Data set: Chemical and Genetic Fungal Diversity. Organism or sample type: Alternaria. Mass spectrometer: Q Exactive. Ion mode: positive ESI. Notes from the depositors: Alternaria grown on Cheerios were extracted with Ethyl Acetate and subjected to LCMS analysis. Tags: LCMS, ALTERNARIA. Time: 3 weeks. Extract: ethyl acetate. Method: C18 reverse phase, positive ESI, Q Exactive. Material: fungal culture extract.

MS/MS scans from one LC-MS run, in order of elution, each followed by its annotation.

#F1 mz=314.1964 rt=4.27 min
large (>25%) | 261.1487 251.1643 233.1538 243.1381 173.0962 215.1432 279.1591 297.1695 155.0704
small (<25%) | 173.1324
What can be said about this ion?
Likely formula C16H24O5 ([M+NH4]+, ion C16H28NO5+). Confidence 0.99.
Fragment ions: 155.0704 C8H11O3+ | 173.1324 C13H17+ | 215.1432 C15H19O+ | 233.1538 C15H21O2+ | 243.1381 C16H19O2+ | 251.1643 C15H23O3+ | 261.1487 C16H21O3+ | 279.1591 C16H23O4+ | 297.1695 C16H25O5+

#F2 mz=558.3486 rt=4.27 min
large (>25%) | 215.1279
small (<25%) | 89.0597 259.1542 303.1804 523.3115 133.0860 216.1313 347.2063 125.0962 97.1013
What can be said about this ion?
Likely formula C25H48O12 ([M+NH4]+, ion C25H52NO12+). Confidence 1.00.
Candidates for C25H48O12 [M+NH4]+, with the chance of each: O=C(O)CCCCCCCC(=O)OCCOCCOCCOCCOCCOCCOCCOCCO (in silico): 13% | O=C(CCCCCCCC(=O)OCCOCCOCCOCCO)OCCOCCOCCOCCO (in silico): 9% | other: 78%
Fragment ions: 89.0597 C4H9O2+ | 125.0962 C8H13O+ | 133.0860 C6H13O3+ | 215.1279 C11H19O4+ | 259.1542 C13H23O5+ | 303.1804 C15H27O6+ | 523.3115 C25H47O11+

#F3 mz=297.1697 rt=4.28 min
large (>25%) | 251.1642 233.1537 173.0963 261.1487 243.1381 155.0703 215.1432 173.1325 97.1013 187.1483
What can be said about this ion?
Composition C16H25O5+; not identified further. Confidence 0.99.
Fragment ions: 97.1013 C7H13+ | 155.0703 C8H11O3+ | 173.1325 C13H17+ | 187.1483 C14H19+ | 215.1432 C15H19O+ | 233.1537 C15H21O2+ | 243.1381 C16H19O2+ | 251.1642 C15H23O3+ | 261.1487 C16H21O3+

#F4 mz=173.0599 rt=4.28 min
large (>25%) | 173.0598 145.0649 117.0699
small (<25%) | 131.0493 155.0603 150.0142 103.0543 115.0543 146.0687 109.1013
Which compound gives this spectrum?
Composition C11H9O2+; not identified further. Confidence 1.00.
Fragment ions: 103.0543 C8H7+ | 115.0543 C9H7+ | 117.0699 C9H9+ | 131.0493 C9H7O+ | 145.0649 C10H9O+ | 173.0598 precursor

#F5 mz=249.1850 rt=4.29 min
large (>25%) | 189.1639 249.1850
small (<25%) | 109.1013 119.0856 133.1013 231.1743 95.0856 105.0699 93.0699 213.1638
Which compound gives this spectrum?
Composition C16H25O2+; not identified further. Confidence 1.00.
Fragment ions: 93.0699 C7H9+ | 95.0856 C7H11+ | 105.0699 C8H9+ | 109.1013 C8H13+ | 119.0856 C9H11+ | 133.1013 C10H13+ | 189.1639 C14H21+ | 213.1638 C16H21+ | 231.1743 C16H23O+ | 249.1850 precursor

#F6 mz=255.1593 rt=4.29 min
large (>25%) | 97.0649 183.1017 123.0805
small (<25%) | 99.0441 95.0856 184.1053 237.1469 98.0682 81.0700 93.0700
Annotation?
Best ion formula, uncertain: C14H23O4+. Confidence 0.84.
Fragment ions: 97.0649 C6H9O+ | 123.0805 C8H11O+ | 183.1017 C10H15O3+

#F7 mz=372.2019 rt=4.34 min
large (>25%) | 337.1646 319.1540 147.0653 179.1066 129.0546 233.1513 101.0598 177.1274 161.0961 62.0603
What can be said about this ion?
Composition C18H30NO7+; not identified further. Confidence 0.99.
Fragment ions: 101.0598 C5H9O2+ | 129.0546 C6H9O3+ | 147.0653 C6H11O4+ | 161.0961 C11H13O+ | 177.1274 C12H17O+ | 179.1066 C11H15O2+ | 319.1540 C18H23O5+ | 337.1646 C18H25O6+

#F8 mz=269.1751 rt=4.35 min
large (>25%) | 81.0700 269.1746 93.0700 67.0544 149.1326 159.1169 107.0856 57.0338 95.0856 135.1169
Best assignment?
Composition C15H25O4+; not identified further. Confidence 1.00.
Fragment ions: 57.0338 C3H5O+ | 67.0544 C5H7+ | 81.0700 C6H9+ | 93.0700 C7H9+ | 95.0856 C7H11+ | 107.0856 C8H11+ | 135.1169 C10H15+ | 149.1326 C11H17+ | 159.1169 C12H15+ | 269.1746 precursor

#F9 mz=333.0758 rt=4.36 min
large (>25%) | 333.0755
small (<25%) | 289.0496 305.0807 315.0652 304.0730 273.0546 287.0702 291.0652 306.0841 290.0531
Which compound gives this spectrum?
Composition C20H13O5+; not identified further. Confidence 0.99.
Fragment ions: 287.0702 C19H11O3+ | 291.0652 C18H11O4+ | 304.0730 C19H12O4+• | 305.0807 C19H13O4+ | 315.0652 C20H11O4+ | 333.0755 precursor

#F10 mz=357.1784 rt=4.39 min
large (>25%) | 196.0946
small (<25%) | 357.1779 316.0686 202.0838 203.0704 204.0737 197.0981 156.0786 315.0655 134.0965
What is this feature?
Likely formula C18H26N2O4 ([M+Na]+, ion C18H26N2NaO4+). Class: Carboxylic acids and derivatives. Confidence 0.97.
Candidates for C18H26N2O4 [M+Na]+, with the chance of each: Simplicilliumtide H, CCC(C)C(NC(C)=O)C(=O)N(C)C(Cc1ccccc1)C(=O)O: 28% | CC(=O)NC(CC(C)C)C(=O)N(C)C(Cc1ccccc1)C(=O)O (in silico): 10% | CC(NC(=O)C(C)(C)C)C(=O)N(C)C(Cc1ccccc1)C(=O)O: 6% | other: 56%
Fragment ions: 196.0946 C8H15NNaO3+ | 202.0838 C10H13NNaO2+ | 203.0704 C12H11O3+ | 357.1779 precursor

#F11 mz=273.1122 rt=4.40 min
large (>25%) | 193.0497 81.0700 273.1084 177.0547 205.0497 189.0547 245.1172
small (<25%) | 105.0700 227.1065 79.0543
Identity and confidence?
Composition C16H17O4+; not identified further. Confidence 1.00.
Fragment ions: 79.0543 C6H7+ | 81.0700 C6H9+ | 105.0700 C8H9+ | 177.0547 C10H9O3+ | 189.0547 C11H9O3+ | 193.0497 C10H9O4+ | 205.0497 C11H9O4+ | 227.1065 C15H15O2+ | 245.1172 C15H17O3+

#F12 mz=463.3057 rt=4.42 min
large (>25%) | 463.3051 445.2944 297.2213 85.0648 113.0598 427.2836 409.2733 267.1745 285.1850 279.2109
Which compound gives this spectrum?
Composition C27H43O6+; not identified further. Class: Steroids and steroid derivatives. Confidence 1.00.
Fragment ions: 85.0648 C5H9O+ | 113.0598 C6H9O2+ | 285.1850 C19H25O2+ | 297.2213 C21H29O+ | 409.2733 C27H37O3+ | 427.2836 C27H39O4+ | 445.2944 C27H41O5+ | 463.3051 precursor

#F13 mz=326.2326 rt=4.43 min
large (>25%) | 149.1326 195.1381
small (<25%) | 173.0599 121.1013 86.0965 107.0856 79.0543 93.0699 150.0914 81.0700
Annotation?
Composition C18H32NO4+; not identified further. Confidence 1.00.
Fragment ions: 79.0543 C6H7+ | 81.0700 C6H9+ | 86.0965 C5H12N+ | 93.0699 C7H9+ | 107.0856 C8H11+ | 149.1326 C11H17+ | 150.0914 C9H12NO+ | 173.0599 C11H9O2+ | 195.1381 C12H19O2+

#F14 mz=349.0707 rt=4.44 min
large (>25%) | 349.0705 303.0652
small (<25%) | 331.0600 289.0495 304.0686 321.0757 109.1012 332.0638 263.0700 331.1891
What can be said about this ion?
Likely formula C20H12O6 ([M+H]+, ion C20H13O6+). Confidence 0.86.
Candidates for C20H12O6 [M+H]+, with the chance of each: O=c1ccc2c3c4c(c(O)cc3c3ccc(O)c1c3-2)C(O)C1OC1C=4O: 18% | Daldinone B, O=C1C(O)c2c(O)cc3c(c2C2OC12)-c1ccc(O)c2c(O)ccc-3c12: 4% | Altertoxin III, O=C1c2c(O)ccc3c2C(c2ccc(O)c4c2C3C2OC2C4=O)C2OC12: 4% | O=C1c2c(O)ccc3c2C(C2OC12)C1c2c-3ccc(O)c2C(=O)C2OC21 (in silico): 4% | other: 70%
Fragment ions: 303.0652 C19H11O4+ | 321.0757 C19H13O5+ | 331.0600 C20H11O5+ | 349.0705 precursor

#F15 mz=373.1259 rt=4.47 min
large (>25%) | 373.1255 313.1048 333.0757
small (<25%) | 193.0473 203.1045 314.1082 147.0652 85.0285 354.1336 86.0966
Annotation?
Likely formula C18H22O7 ([M+Na]+, ion C18H22NaO7+). Confidence 0.97.
Fragment ions: 85.0285 C4H5O2+ | 147.0652 C6H11O4+ | 193.0473 C8H10NaO4+ | 203.1045 C11H16NaO2+ | 313.1048 C16H18NaO5+ | 373.1255 precursor

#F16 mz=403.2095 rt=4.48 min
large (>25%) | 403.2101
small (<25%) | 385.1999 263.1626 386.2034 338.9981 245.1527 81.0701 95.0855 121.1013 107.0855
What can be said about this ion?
Likely formula C21H32O6 ([M+Na]+, ion C21H32NaO6+). Confidence 0.92.
Fragment ions: 81.0701 C6H9+ | 95.0855 C7H11+ | 107.0855 C8H11+ | 263.1626 C14H24NaO3+ | 385.1999 C21H30NaO5+ | 403.2101 precursor

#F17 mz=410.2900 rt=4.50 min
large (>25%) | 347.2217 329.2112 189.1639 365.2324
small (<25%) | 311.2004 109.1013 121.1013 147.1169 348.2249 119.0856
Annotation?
Likely formula C23H36O5 ([M+NH4]+, ion C23H40NO5+). Class: Prenol lipids. Confidence 0.96.
Fragment ions: 109.1013 C8H13+ | 119.0856 C9H11+ | 147.1169 C11H15+ | 189.1639 C14H21+ | 311.2004 C21H27O2+ | 329.2112 C21H29O3+ | 347.2217 C21H31O4+ | 365.2324 C21H33O5+

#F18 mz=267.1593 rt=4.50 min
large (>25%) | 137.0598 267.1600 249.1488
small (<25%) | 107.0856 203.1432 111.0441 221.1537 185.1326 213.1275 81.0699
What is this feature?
Composition C15H23O4+; not identified further. Confidence 1.00.
Fragment ions: 81.0699 C6H9+ | 107.0856 C8H11+ | 111.0441 C6H7O2+ | 137.0598 C8H9O2+ | 185.1326 C14H17+ | 203.1432 C14H19O+ | 213.1275 C15H17O+ | 221.1537 C14H21O2+ | 249.1488 C15H21O3+ | 267.1600 precursor

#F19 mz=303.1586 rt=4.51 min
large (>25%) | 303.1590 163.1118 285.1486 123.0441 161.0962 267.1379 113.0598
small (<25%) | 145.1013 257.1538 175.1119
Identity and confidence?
Composition C18H23O4+; not identified further. Confidence 1.00.
Fragment ions: 113.0598 C6H9O2+ | 123.0441 C7H7O2+ | 145.1013 C11H13+ | 161.0962 C11H13O+ | 163.1118 C11H15O+ | 175.1119 C12H15O+ | 257.1538 C17H21O2+ | 267.1379 C18H19O2+ | 285.1486 C18H21O3+ | 303.1590 precursor

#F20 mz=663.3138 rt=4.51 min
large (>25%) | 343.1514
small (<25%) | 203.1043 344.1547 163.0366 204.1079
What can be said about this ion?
Composition C36H48NaO10+; not identified further. Confidence 0.92.
Fragment ions: 163.0366 C7H8NaO3+ | 203.1043 C11H16NaO2+ | 343.1514 C18H24NaO5+

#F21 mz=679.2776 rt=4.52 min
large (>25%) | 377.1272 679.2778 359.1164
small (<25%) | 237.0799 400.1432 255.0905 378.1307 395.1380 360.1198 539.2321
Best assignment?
Unknown.

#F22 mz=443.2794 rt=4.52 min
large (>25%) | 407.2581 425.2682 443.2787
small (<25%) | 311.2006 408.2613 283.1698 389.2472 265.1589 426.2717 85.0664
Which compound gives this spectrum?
Composition C27H39O5+; not identified further. Confidence 1.00.
Fragment ions: 265.1589 C19H21O+ | 283.1698 C19H23O2+ | 311.2006 C21H27O2+ | 389.2472 C27H33O2+ | 407.2581 C27H35O3+ | 425.2682 C27H37O4+ | 443.2787 precursor

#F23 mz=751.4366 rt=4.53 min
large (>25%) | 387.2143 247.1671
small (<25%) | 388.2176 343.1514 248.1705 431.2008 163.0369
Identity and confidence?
No annotation.

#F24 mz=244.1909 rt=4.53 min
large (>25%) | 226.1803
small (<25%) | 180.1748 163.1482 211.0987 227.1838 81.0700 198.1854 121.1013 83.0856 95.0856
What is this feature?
Likely formula C13H25NO3 ([M+H]+, ion C13H26NO3+). Class: Fatty Acyls. Confidence 0.97.
Candidates for C13H25NO3 [M+H]+, with the chance of each: 13-amino-13-oxotridecanoic acid, NC(=O)CCCCCCCCCCCC(=O)O (in silico): 21% | other: 79%
Fragment ions: 81.0700 C6H9+ | 83.0856 C6H11+ | 95.0856 C7H11+ | 163.1482 C12H19+ | 180.1748 C12H22N+ | 198.1854 C12H24NO+ | 226.1803 C13H24NO2+

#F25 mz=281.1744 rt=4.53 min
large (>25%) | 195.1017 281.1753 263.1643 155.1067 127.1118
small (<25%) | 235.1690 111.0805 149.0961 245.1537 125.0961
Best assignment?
Composition C16H25O4+; not identified further. Confidence 1.00.
Fragment ions: 111.0805 C7H11O+ | 125.0961 C8H13O+ | 127.1118 C8H15O+ | 149.0961 C10H13O+ | 155.1067 C9H15O2+ | 195.1017 C11H15O3+ | 235.1690 C15H23O2+ | 245.1537 C16H21O2+ | 263.1643 C16H23O3+ | 281.1753 precursor

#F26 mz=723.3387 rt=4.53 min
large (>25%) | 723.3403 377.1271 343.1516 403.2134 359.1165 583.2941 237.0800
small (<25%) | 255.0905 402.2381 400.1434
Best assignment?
Unassigned.

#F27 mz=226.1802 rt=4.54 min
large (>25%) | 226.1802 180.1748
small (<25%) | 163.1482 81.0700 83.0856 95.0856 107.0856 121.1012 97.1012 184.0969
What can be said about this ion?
Composition C13H24NO2+; not identified further. Confidence 1.00.
Fragment ions: 81.0700 C6H9+ | 83.0856 C6H11+ | 95.0856 C7H11+ | 97.1012 C7H13+ | 107.0856 C8H11+ | 163.1482 C12H19+ | 180.1748 C12H22N+ | 226.1802 precursor

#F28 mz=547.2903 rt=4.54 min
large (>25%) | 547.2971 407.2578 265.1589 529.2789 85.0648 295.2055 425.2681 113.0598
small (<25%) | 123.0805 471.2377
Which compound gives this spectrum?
Unknown.

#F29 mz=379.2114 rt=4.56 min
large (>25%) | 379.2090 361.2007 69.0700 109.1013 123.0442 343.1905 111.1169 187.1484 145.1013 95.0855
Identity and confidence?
Unassigned.

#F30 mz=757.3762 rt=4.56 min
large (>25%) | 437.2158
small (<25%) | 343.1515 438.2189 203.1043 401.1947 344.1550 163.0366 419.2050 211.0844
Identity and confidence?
Unassigned.

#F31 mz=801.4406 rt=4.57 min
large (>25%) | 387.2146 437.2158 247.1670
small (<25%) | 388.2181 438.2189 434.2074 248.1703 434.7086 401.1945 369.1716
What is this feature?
Unknown.

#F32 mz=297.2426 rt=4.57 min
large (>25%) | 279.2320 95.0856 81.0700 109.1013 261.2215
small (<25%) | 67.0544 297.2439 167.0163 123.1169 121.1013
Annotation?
Composition C18H33O3+; not identified further. Confidence 1.00.
Fragment ions: 67.0544 C5H7+ | 81.0700 C6H9+ | 95.0856 C7H11+ | 109.1013 C8H13+ | 123.1169 C9H15+ | 261.2215 C18H29O+ | 279.2320 C18H31O2+ | 297.2439 precursor

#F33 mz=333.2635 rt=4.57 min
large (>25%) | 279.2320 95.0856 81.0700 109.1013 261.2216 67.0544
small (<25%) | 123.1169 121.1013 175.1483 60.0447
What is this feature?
Likely formula C18H36O5 ([M+H]+, ion C18H37O5+). Class: Fatty Acyls. Confidence 0.96.
Fragment ions: 67.0544 C5H7+ | 81.0700 C6H9+ | 95.0856 C7H11+ | 109.1013 C8H13+ | 123.1169 C9H15+ | 175.1483 C13H19+ | 261.2216 C18H29O+ | 279.2320 C18H31O2+

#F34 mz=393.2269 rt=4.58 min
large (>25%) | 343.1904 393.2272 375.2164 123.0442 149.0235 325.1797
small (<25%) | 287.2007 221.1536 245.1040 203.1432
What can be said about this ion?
Composition C22H33O6+; not identified further. Class: Prenol lipids. Confidence 1.00.
Fragment ions: 123.0442 C7H7O2+ | 149.0235 C8H5O3+ | 203.1432 C14H19O+ | 221.1536 C14H21O2+ | 287.2007 C19H27O2+ | 325.1797 C21H25O3+ | 343.1904 C21H27O4+ | 375.2164 C22H31O5+ | 393.2272 precursor

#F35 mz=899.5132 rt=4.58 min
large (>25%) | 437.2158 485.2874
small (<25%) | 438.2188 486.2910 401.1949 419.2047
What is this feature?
Unassigned.

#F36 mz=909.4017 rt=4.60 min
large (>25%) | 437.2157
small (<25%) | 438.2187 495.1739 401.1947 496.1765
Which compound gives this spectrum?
No confident match or formula.

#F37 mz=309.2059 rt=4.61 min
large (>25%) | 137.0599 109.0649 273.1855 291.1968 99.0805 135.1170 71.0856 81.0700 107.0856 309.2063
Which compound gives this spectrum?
Composition C18H29O4+; not identified further. Confidence 1.00.
Fragment ions: 71.0856 C5H11+ | 81.0700 C6H9+ | 99.0805 C6H11O+ | 107.0856 C8H11+ | 109.0649 C7H9O+ | 135.1170 C10H15+ | 137.0599 C8H9O2+ | 273.1855 C18H25O2+ | 309.2063 precursor

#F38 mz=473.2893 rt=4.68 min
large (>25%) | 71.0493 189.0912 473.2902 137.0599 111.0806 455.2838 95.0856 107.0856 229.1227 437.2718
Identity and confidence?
Composition C28H41O6+; not identified further. Confidence 0.98.
Fragment ions: 71.0493 C4H7O+ | 95.0856 C7H11+ | 107.0856 C8H11+ | 111.0806 C7H11O+ | 137.0599 C8H9O2+ | 189.0912 C12H13O2+ | 229.1227 C15H17O2+ | 473.2902 precursor
